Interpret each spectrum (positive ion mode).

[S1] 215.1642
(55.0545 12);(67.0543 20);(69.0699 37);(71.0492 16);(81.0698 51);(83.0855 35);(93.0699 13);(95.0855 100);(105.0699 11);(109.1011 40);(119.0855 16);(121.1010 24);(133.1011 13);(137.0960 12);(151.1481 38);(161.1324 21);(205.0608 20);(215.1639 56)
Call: Level 3: related to the [M+H-H2O]+ ion of Dodecanedioic acid, O=C(O)CCCCCCCCCCC(=O)O, with +H2 (+2.0157 Da). (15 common, 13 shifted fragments) That gives C12H23O3+. The formula is firmer than the structure. RT = 3.3 min.
Peak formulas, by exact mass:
- 55.0545 C4H7+
- 67.0543 C5H7+
- 69.0699 C5H9+
- 71.0492 C4H7O+
- 81.0698 C6H9+
- 83.0855 C6H11+
- 93.0699 C7H9+
- 95.0855 C7H11+
- 105.0699 C8H9+
- 109.1011 C8H13+
- 119.0855 C9H11+
- 121.1010 C9H13+
- 133.1011 C10H13+
- 151.1481 C11H19+
- 161.1324 C12H17+
- 215.1639 C12H23O3+ precursor

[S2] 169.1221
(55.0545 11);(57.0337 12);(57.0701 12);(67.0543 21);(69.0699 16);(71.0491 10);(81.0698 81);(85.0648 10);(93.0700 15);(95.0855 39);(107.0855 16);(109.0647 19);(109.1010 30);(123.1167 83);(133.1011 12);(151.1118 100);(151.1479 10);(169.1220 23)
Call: Ion formula C10H17O2+; adduct and structure open. RT = 3.3 min.
Peak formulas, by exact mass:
- 55.0545 C4H7+
- 57.0337 C3H5O+
- 57.0701 C4H9+
- 67.0543 C5H7+
- 69.0699 C5H9+
- 71.0491 C4H7O+
- 81.0698 C6H9+
- 85.0648 C5H9O+
- 93.0700 C7H9+
- 95.0855 C7H11+
- 107.0855 C8H11+
- 109.0647 C7H9O+
- 109.1010 C8H13+
- 123.1167 C9H15+
- 133.1011 C10H13+
- 151.1118 C10H15O+
- 169.1220 C10H17O2+ precursor

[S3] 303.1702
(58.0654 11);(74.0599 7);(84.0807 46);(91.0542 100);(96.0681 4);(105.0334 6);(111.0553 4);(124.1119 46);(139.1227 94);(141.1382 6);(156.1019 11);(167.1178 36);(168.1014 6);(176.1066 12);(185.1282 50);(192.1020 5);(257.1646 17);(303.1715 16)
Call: Ion C17H23N2O3+, likely [M+H]+ of C17H22N2O3; structure open. RT = 3.3 min.
Peak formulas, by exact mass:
- 58.0654 C3H8N+
- 74.0599 C3H8NO+
- 84.0807 C5H10N+
- 91.0542 C7H7+
- 105.0334 C7H5O+
- 111.0553 C5H7N2O+
- 124.1119 C8H14N+
- 139.1227 C8H15N2+
- 141.1382 C8H17N2+
- 156.1019 C8H14NO2+
- 167.1178 C9H15N2O+
- 168.1014 C9H14NO2+
- 176.1066 C11H14NO+
- 185.1282 C9H17N2O2+
- 192.1020 C11H14NO2+
- 257.1646 C16H21N2O+
- 303.1715 C17H23N2O3+ precursor

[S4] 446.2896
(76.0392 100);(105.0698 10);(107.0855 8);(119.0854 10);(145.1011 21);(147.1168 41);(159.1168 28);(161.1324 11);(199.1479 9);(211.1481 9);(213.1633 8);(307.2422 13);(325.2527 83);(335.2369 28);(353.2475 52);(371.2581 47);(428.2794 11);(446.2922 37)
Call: Ion formula C26H40NO5+; adduct and structure open. Likely class: Steroids and steroid derivatives. RT = 3.3 min.
Peak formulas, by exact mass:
- 76.0392 C2H6NO2+
- 105.0698 C8H9+
- 107.0855 C8H11+
- 119.0854 C9H11+
- 145.1011 C11H13+
- 147.1168 C11H15+
- 159.1168 C12H15+
- 161.1324 C12H17+
- 199.1479 C15H19+
- 211.1481 C16H19+
- 213.1633 C16H21+
- 307.2422 C23H31+
- 325.2527 C23H33O+
- 335.2369 C24H31O+
- 353.2475 C24H33O2+
- 371.2581 C24H35O3+
- 428.2794 C26H38NO4+
- 446.2922 C26H40NO5+ precursor

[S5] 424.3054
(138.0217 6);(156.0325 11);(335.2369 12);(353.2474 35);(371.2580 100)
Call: Ion formula C24H42NO5+; adduct and structure open. RT = 3.3 min.
Peak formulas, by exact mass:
- 335.2369 C24H31O+
- 353.2474 C24H33O2+
- 371.2580 C24H35O3+

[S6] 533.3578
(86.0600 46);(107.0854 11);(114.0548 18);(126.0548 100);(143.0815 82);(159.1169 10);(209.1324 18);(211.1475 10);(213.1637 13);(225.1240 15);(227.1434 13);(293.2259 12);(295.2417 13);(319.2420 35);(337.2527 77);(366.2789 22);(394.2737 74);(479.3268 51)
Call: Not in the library, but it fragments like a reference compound (CC(CCC(=O)NCC(=O)O)C1CCC2C3C(O)CC4CC(O)CCC4(C)C3CC(NC(C)(C)C(=O)O)C12C) offset by -18.0106 = -H2O. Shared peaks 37, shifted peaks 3. That gives C30H49N2O6+. Likely change: water lost: an anhydro form, or an in-source dehydration ion of the same compound. The formula is firmer than the structure. RT = 3.3 min.
Peak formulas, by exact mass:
- 86.0600 C4H8NO+
- 107.0854 C8H11+
- 114.0548 C5H8NO2+
- 143.0815 C6H11N2O2+
- 159.1169 C12H15+
- 209.1324 C16H17+
- 211.1475 C16H19+
- 213.1637 C16H21+
- 227.1434 C16H19O+
- 293.2259 C22H29+
- 295.2417 C22H31+
- 337.2527 C24H33O+
- 366.2789 C25H36NO+
- 479.3268 C30H43N2O3+

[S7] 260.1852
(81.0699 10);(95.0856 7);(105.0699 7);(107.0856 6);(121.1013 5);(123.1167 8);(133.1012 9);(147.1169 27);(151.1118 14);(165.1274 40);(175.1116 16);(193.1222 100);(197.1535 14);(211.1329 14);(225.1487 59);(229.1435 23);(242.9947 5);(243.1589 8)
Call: Ion formula C13H26NO4+; adduct and structure open. RT = 3.4 min.
Peak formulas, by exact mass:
- 81.0699 C6H9+
- 95.0856 C7H11+
- 105.0699 C8H9+
- 107.0856 C8H11+
- 121.1013 C9H13+
- 123.1167 C9H15+
- 133.1012 C10H13+
- 147.1169 C11H15+
- 151.1118 C10H15O+
- 165.1274 C11H17O+
- 175.1116 C12H15O+
- 193.1222 C12H17O2+
- 197.1535 C12H21O2+
- 211.1329 C12H19O3+
- 225.1487 C13H21O3+
- 229.1435 C12H21O4+
- 243.1589 C13H23O4+

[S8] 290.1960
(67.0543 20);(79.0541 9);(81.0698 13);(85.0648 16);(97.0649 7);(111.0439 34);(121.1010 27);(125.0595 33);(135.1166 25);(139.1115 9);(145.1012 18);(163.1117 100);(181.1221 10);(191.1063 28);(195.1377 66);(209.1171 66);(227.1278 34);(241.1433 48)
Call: Ion C14H28NO5+, likely [M+NH4]+ of C14H24O5; structure open. RT = 3.4 min.
Candidates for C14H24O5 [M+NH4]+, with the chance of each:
- dimethyl 6-oxododecanedioate, COC(=O)CCCCCC(=O)CCCCC(=O)OC 0.10
- not listed 0.90
Peak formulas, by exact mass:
- 67.0543 C5H7+
- 79.0541 C6H7+
- 81.0698 C6H9+
- 85.0648 C5H9O+
- 97.0649 C6H9O+
- 111.0439 C6H7O2+
- 121.1010 C9H13+
- 125.0595 C7H9O2+
- 135.1166 C10H15+
- 139.1115 C9H15O+
- 145.1012 C11H13+
- 163.1117 C11H15O+
- 181.1221 C11H17O2+
- 191.1063 C12H15O2+
- 195.1377 C12H19O2+
- 209.1171 C12H17O3+
- 227.1278 C12H19O4+
- 241.1433 C13H21O4+

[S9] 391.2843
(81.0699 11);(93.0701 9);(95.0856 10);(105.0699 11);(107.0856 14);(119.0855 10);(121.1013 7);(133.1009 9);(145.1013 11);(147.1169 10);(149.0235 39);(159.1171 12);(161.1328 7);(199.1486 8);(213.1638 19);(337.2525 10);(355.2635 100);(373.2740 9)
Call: cholic acid, C24H40O5, [M+H-H2O]+, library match (level 2). SMILES CC(CCC(=O)O)C1CCC2C3C(O)CC4CC(O)CCC4(C)C3CC(O)C12C. Belongs to Lipids and lipid-like molecules / Steroids and steroid derivatives. RT = 3.4 min.
Peak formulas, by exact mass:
- 81.0699 C6H9+
- 93.0701 C7H9+
- 95.0856 C7H11+
- 105.0699 C8H9+
- 107.0856 C8H11+
- 119.0855 C9H11+
- 121.1013 C9H13+
- 133.1009 C10H13+
- 145.1013 C11H13+
- 147.1169 C11H15+
- 149.0235 C8H5O3+
- 159.1171 C12H15+
- 161.1328 C12H17+
- 199.1486 C15H19+
- 213.1638 C16H21+
- 337.2525 C24H33O+
- 355.2635 C24H35O2+
- 373.2740 C24H37O3+

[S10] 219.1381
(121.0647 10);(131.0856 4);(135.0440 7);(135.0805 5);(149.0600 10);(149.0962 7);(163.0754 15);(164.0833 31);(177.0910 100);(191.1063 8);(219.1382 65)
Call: Ion formula C14H19O2+; adduct and structure open. RT = 3.4 min.
Candidates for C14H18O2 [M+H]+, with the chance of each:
- 2,2,7,7-tetramethyl-3,6-dihydrofuro[3,2-g][1]benzofuran, CC1(C)Cc2ccc3c(c2O1)OC(C)(C)C3 0.12
- 3,8-dimethyl-2,3,4,7,8,9-hexahydropyrano[2,3-g]chromene, CC1COc2cc3c(cc2C1)OCC(C)C3 0.05
- 2,2-dimethyl-7-(2-methylprop-2-enoxy)-3H-1-benzofuran, C=C(C)COc1cccc2c1OC(C)(C)C2 0.04
- not listed 0.79
Peak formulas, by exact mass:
- 121.0647 C8H9O+
- 131.0856 C10H11+
- 135.0440 C8H7O2+
- 135.0805 C9H11O+
- 149.0600 C9H9O2+
- 149.0962 C10H13O+
- 163.0754 C10H11O2+
- 164.0833 C10H12O2+•
- 177.0910 C11H13O2+
- 191.1063 C12H15O2+
- 219.1382 C14H19O2+ precursor

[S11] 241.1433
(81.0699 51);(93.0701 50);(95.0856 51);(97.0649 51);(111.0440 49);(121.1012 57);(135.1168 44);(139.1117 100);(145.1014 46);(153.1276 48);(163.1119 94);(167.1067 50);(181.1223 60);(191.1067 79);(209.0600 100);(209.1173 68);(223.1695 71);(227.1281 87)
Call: Ion formula C13H21O4+; adduct and structure open. RT = 3.4 min.
Peak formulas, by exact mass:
- 81.0699 C6H9+
- 93.0701 C7H9+
- 95.0856 C7H11+
- 97.0649 C6H9O+
- 111.0440 C6H7O2+
- 121.1012 C9H13+
- 135.1168 C10H15+
- 139.1117 C9H15O+
- 145.1014 C11H13+
- 153.1276 C10H17O+
- 163.1119 C11H15O+
- 167.1067 C10H15O2+
- 181.1223 C11H17O2+
- 191.1067 C12H15O2+
- 209.1173 C12H17O3+
- 227.1281 C12H19O4+

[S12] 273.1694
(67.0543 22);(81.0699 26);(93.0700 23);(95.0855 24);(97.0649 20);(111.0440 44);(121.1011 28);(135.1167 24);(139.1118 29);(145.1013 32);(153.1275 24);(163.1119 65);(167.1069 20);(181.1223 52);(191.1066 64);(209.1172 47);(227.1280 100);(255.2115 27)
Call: Ion C14H25O5+, likely [M+H]+ of C14H24O5; structure open. RT = 3.4 min.
Peak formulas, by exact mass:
- 67.0543 C5H7+
- 81.0699 C6H9+
- 93.0700 C7H9+
- 95.0855 C7H11+
- 97.0649 C6H9O+
- 111.0440 C6H7O2+
- 121.1011 C9H13+
- 135.1167 C10H15+
- 139.1118 C9H15O+
- 145.1013 C11H13+
- 153.1275 C10H17O+
- 163.1119 C11H15O+
- 167.1069 C10H15O2+
- 181.1223 C11H17O2+
- 191.1066 C12H15O2+
- 209.1172 C12H17O3+
- 227.1280 C12H19O4+

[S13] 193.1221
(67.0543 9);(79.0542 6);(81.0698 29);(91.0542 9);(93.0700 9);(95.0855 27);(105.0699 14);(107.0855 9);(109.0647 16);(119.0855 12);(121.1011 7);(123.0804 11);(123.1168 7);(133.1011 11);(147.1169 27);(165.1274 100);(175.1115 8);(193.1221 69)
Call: Ion formula C12H17O2+; adduct and structure open. RT = 3.4 min.
Peak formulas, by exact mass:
- 67.0543 C5H7+
- 79.0542 C6H7+
- 81.0698 C6H9+
- 91.0542 C7H7+
- 93.0700 C7H9+
- 95.0855 C7H11+
- 105.0699 C8H9+
- 107.0855 C8H11+
- 109.0647 C7H9O+
- 119.0855 C9H11+
- 121.1011 C9H13+
- 123.0804 C8H11O+
- 123.1168 C9H15+
- 133.1011 C10H13+
- 147.1169 C11H15+
- 165.1274 C11H17O+
- 175.1115 C12H15O+
- 193.1221 C12H17O2+ precursor

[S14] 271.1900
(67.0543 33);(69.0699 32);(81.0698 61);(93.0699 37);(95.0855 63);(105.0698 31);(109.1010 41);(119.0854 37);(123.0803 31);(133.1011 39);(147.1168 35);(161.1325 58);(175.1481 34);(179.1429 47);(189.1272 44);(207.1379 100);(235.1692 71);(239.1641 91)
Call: Ion C15H27O4+, likely [M+H]+ of C15H26O4; structure open. RT = 3.5 min.
Peak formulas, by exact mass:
- 67.0543 C5H7+
- 69.0699 C5H9+
- 81.0698 C6H9+
- 93.0699 C7H9+
- 95.0855 C7H11+
- 105.0698 C8H9+
- 109.1010 C8H13+
- 119.0854 C9H11+
- 123.0803 C8H11O+
- 133.1011 C10H13+
- 147.1168 C11H15+
- 161.1325 C12H17+
- 175.1481 C13H19+
- 179.1429 C12H19O+
- 189.1272 C13H17O+
- 207.1379 C13H19O2+
- 235.1692 C15H23O2+
- 239.1641 C14H23O3+

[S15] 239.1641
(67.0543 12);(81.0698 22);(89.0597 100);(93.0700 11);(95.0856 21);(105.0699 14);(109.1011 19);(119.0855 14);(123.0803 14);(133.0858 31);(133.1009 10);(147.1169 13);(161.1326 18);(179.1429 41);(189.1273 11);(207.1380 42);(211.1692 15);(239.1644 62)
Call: Ion formula C14H23O3+; adduct and structure open. Possibly an in-source product of S14. RT = 3.5 min.
Peak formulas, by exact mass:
- 67.0543 C5H7+
- 81.0698 C6H9+
- 93.0700 C7H9+
- 95.0856 C7H11+
- 105.0699 C8H9+
- 109.1011 C8H13+
- 119.0855 C9H11+
- 123.0803 C8H11O+
- 133.1009 C10H13+
- 147.1169 C11H15+
- 161.1326 C12H17+
- 179.1429 C12H19O+
- 189.1273 C13H17O+
- 207.1380 C13H19O2+
- 211.1692 C13H23O2+
- 239.1644 C14H23O3+ precursor

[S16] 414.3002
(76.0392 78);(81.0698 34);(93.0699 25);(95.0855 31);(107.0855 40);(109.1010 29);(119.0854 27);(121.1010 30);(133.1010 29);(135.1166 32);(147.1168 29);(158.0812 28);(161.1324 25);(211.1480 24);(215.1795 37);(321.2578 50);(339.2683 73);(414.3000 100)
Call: Ion formula C26H40NO3+; adduct and structure open. Possibly formed in the source. RT = 3.5 min.
Peak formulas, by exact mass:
- 76.0392 C2H6NO2+
- 81.0698 C6H9+
- 93.0699 C7H9+
- 95.0855 C7H11+
- 107.0855 C8H11+
- 109.1010 C8H13+
- 119.0854 C9H11+
- 121.1010 C9H13+
- 133.1010 C10H13+
- 135.1166 C10H15+
- 147.1168 C11H15+
- 158.0812 C7H12NO3+
- 161.1324 C12H17+
- 211.1480 C16H19+
- 215.1795 C16H23+
- 321.2578 C24H33+
- 339.2683 C24H35O+
- 414.3000 C26H40NO3+ precursor

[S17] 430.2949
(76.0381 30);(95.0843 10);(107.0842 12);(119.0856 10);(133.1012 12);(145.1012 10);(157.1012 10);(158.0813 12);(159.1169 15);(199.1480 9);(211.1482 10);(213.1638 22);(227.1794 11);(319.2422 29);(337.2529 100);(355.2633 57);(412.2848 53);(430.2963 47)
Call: Ion formula C26H40NO4+; adduct and structure open. Likely class: Steroids and steroid derivatives. RT = 3.5 min.
Peak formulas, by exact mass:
- 119.0856 C9H11+
- 133.1012 C10H13+
- 145.1012 C11H13+
- 157.1012 C12H13+
- 158.0813 C7H12NO3+
- 159.1169 C12H15+
- 199.1480 C15H19+
- 211.1482 C16H19+
- 213.1638 C16H21+
- 227.1794 C17H23+
- 319.2422 C24H31+
- 337.2529 C24H33O+
- 355.2633 C24H35O2+
- 412.2848 C26H38NO3+
- 430.2963 C26H40NO4+ precursor

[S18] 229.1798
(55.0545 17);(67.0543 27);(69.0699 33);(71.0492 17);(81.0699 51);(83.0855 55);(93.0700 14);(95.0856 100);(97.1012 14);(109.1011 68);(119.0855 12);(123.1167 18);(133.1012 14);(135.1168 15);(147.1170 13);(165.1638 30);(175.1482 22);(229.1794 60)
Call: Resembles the [M+H-H2O]+ spectrum of Dodecanedioic acid (O=C(O)CCCCCCCCCCC(=O)O, m/z 213.1485); the precursor differs by +CH4. 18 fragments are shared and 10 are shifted. Ion formula C13H25O3+. Treat the relationship as a lead only. RT = 3.6 min.
Peak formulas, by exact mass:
- 55.0545 C4H7+
- 67.0543 C5H7+
- 69.0699 C5H9+
- 71.0492 C4H7O+
- 81.0699 C6H9+
- 83.0855 C6H11+
- 93.0700 C7H9+
- 95.0856 C7H11+
- 97.1012 C7H13+
- 109.1011 C8H13+
- 123.1167 C9H15+
- 133.1012 C10H13+
- 135.1168 C10H15+
- 147.1170 C11H15+
- 165.1638 C12H21+
- 175.1482 C13H19+
- 229.1794 C13H25O3+ precursor

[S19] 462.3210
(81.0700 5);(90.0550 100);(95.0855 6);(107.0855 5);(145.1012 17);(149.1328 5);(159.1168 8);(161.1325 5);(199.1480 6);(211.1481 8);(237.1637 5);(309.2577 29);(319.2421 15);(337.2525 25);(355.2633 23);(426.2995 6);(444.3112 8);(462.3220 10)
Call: Ion C27H44NO5+, likely [M+H]+ of C27H43NO5; structure open. Likely class: Steroids and steroid derivatives. RT = 3.6 min.
Peak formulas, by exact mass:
- 81.0700 C6H9+
- 90.0550 C3H8NO2+
- 95.0855 C7H11+
- 107.0855 C8H11+
- 145.1012 C11H13+
- 149.1328 C11H17+
- 159.1168 C12H15+
- 161.1325 C12H17+
- 199.1480 C15H19+
- 211.1481 C16H19+
- 237.1637 C18H21+
- 309.2577 C23H33+
- 319.2421 C24H31+
- 337.2525 C24H33O+
- 355.2633 C24H35O2+
- 426.2995 C27H40NO3+
- 444.3112 C27H42NO4+
- 462.3220 C27H44NO5+ precursor

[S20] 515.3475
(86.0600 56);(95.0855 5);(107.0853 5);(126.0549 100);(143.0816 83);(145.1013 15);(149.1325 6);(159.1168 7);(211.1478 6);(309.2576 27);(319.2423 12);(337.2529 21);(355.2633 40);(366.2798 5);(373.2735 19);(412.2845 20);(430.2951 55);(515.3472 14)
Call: Ion formula C30H47N2O5+; adduct and structure open. Likely class: Steroids and steroid derivatives. RT = 3.6 min.
Peak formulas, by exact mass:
- 86.0600 C4H8NO+
- 95.0855 C7H11+
- 107.0853 C8H11+
- 126.0549 C6H8NO2+
- 143.0816 C6H11N2O2+
- 145.1013 C11H13+
- 149.1325 C11H17+
- 159.1168 C12H15+
- 211.1478 C16H19+
- 309.2576 C23H33+
- 319.2423 C24H31+
- 337.2529 C24H33O+
- 355.2633 C24H35O2+
- 366.2798 C25H36NO+
- 373.2735 C24H37O3+
- 412.2845 C26H38NO3+
- 430.2951 C26H40NO4+
- 515.3472 C30H47N2O5+ precursor

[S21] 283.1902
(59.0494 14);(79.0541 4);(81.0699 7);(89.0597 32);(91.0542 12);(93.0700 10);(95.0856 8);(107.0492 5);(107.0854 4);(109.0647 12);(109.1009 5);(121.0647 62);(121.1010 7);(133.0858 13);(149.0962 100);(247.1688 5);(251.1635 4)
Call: Ion C16H27O4+, likely [M+H]+ of C16H26O4; structure open. RT = 3.6 min.
Peak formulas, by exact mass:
- 59.0494 C3H7O+
- 79.0541 C6H7+
- 81.0699 C6H9+
- 91.0542 C7H7+
- 93.0700 C7H9+
- 95.0856 C7H11+
- 107.0492 C7H7O+
- 107.0854 C8H11+
- 109.0647 C7H9O+
- 109.1009 C8H13+
- 121.0647 C8H9O+
- 121.1010 C9H13+
- 149.0962 C10H13O+
- 247.1688 C16H23O2+
- 251.1635 C15H23O3+

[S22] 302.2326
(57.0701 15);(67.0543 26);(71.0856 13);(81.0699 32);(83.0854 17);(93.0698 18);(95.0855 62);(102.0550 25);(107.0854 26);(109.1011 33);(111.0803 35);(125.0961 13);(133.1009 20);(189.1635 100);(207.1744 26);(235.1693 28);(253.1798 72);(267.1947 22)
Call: Ion formula C16H32NO4+; adduct and structure open. RT = 3.7 min.
Peak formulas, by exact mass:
- 57.0701 C4H9+
- 67.0543 C5H7+
- 71.0856 C5H11+
- 81.0699 C6H9+
- 83.0854 C6H11+
- 93.0698 C7H9+
- 95.0855 C7H11+
- 107.0854 C8H11+
- 109.1011 C8H13+
- 111.0803 C7H11O+
- 125.0961 C8H13O+
- 133.1009 C10H13+
- 189.1635 C14H21+
- 207.1744 C14H23O+
- 235.1693 C15H23O2+
- 253.1798 C15H25O3+
- 267.1947 C16H27O3+

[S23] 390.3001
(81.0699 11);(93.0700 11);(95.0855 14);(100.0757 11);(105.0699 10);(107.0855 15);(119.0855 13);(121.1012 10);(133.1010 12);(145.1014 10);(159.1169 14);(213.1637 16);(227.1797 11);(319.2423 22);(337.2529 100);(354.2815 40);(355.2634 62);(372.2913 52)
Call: Ion formula C24H40NO3+; adduct and structure open. Likely class: Steroids and steroid derivatives. RT = 3.7 min.
Peak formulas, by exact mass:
- 81.0699 C6H9+
- 93.0700 C7H9+
- 95.0855 C7H11+
- 100.0757 C5H10NO+
- 105.0699 C8H9+
- 107.0855 C8H11+
- 119.0855 C9H11+
- 121.1012 C9H13+
- 133.1010 C10H13+
- 145.1014 C11H13+
- 159.1169 C12H15+
- 213.1637 C16H21+
- 227.1797 C17H23+
- 319.2423 C24H31+
- 337.2529 C24H33O+
- 355.2634 C24H35O2+
- 372.2913 C24H38NO2+

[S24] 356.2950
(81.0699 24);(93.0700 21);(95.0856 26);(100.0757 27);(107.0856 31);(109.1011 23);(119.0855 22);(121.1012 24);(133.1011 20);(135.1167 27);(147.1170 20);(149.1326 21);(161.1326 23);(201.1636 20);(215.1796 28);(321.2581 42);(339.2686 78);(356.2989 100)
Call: Unassigned. RT = 3.7 min

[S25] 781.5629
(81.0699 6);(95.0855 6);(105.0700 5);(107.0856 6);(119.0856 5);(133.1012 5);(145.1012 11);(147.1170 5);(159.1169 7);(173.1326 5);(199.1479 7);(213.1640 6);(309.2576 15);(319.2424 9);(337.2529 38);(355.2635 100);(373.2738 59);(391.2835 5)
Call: Ion formula C48H77O8+; adduct and structure open. Likely class: Steroids and steroid derivatives. RT = 3.8 min.
Peak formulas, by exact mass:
- 81.0699 C6H9+
- 95.0855 C7H11+
- 105.0700 C8H9+
- 107.0856 C8H11+
- 119.0856 C9H11+
- 133.1012 C10H13+
- 145.1012 C11H13+
- 147.1170 C11H15+
- 159.1169 C12H15+
- 173.1326 C13H17+
- 199.1479 C15H19+
- 213.1640 C16H21+
- 309.2576 C23H33+
- 319.2424 C24H31+
- 337.2529 C24H33O+
- 355.2635 C24H35O2+
- 373.2738 C24H37O3+
- 391.2835 C24H39O4+

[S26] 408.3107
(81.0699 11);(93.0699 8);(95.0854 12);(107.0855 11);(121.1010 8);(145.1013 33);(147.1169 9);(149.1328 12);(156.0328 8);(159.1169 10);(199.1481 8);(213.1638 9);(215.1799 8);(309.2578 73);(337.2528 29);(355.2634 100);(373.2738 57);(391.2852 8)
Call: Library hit: 12-Ketolithocholic acid; C24H38O4; [M+NH4]+; CC(CCC(=O)O)C1CCC2C3CCC4CC(O)CCC4(C)C3CC(=O)C12C. Class: Steroids and steroid derivatives. RT = 3.8 min.
Peak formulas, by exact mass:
- 81.0699 C6H9+
- 93.0699 C7H9+
- 95.0854 C7H11+
- 107.0855 C8H11+
- 121.1010 C9H13+
- 145.1013 C11H13+
- 147.1169 C11H15+
- 149.1328 C11H17+
- 159.1169 C12H15+
- 199.1481 C15H19+
- 213.1638 C16H21+
- 215.1799 C16H23+
- 309.2578 C23H33+
- 337.2528 C24H33O+
- 355.2634 C24H35O2+
- 373.2738 C24H37O3+
- 391.2852 C24H39O4+

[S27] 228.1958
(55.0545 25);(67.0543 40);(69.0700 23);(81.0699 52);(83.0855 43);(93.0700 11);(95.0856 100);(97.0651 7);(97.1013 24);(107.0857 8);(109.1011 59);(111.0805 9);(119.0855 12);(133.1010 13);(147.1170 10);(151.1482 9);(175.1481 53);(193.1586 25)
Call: Ion formula C13H26NO2+; adduct and structure open. Likely class: Fatty Acyls. RT = 3.8 min.
Peak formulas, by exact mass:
- 55.0545 C4H7+
- 67.0543 C5H7+
- 69.0700 C5H9+
- 81.0699 C6H9+
- 83.0855 C6H11+
- 93.0700 C7H9+
- 95.0856 C7H11+
- 97.0651 C6H9O+
- 97.1013 C7H13+
- 107.0857 C8H11+
- 109.1011 C8H13+
- 111.0805 C7H11O+
- 119.0855 C9H11+
- 133.1010 C10H13+
- 147.1170 C11H15+
- 151.1482 C11H19+
- 175.1481 C13H19+
- 193.1586 C13H21O+

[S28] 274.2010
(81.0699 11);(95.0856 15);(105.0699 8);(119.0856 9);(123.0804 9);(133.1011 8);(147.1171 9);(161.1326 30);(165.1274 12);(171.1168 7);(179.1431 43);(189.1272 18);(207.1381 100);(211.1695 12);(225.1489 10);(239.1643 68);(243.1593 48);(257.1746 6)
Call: Ion formula C14H28NO4+; adduct and structure open. RT = 3.8 min.
Peak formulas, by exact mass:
- 81.0699 C6H9+
- 95.0856 C7H11+
- 105.0699 C8H9+
- 119.0856 C9H11+
- 123.0804 C8H11O+
- 133.1011 C10H13+
- 147.1171 C11H15+
- 161.1326 C12H17+
- 165.1274 C11H17O+
- 171.1168 C13H15+
- 179.1431 C12H19O+
- 189.1272 C13H17O+
- 207.1381 C13H19O2+
- 211.1695 C13H23O2+
- 225.1489 C13H21O3+
- 239.1643 C14H23O3+
- 243.1593 C13H23O4+
- 257.1746 C14H25O4+

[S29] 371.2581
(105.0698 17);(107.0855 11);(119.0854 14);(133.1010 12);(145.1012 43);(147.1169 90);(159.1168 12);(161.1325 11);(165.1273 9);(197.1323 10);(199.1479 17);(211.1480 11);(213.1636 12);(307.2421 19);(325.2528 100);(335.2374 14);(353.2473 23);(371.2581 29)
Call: Ion formula C24H35O3+; adduct and structure open. Likely class: Steroids and steroid derivatives. RT = 3.9 min.
Peak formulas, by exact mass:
- 105.0698 C8H9+
- 107.0855 C8H11+
- 119.0854 C9H11+
- 133.1010 C10H13+
- 145.1012 C11H13+
- 147.1169 C11H15+
- 159.1168 C12H15+
- 161.1325 C12H17+
- 165.1273 C11H17O+
- 197.1323 C15H17+
- 199.1479 C15H19+
- 211.1480 C16H19+
- 213.1636 C16H21+
- 307.2421 C23H31+
- 325.2528 C23H33O+
- 335.2374 C24H31O+
- 353.2473 C24H33O2+
- 371.2581 C24H35O3+ precursor

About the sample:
Species: Ruegeria arenilitoris
Acquired on: Q Exactive Plus
Preparation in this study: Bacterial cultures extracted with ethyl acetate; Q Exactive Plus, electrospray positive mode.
Study design: Extracts of marine coral-associated bacterial isolates grown on different media were profiled by LC-MS/MS for molecular networking. The design is a survey of isolates rather than a controlled comparison.
Extract: ethyl acetate
Method: Q Exactive Plus, positive ESI
Material: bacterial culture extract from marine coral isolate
Study: 18 Bacterial Strains 03092020
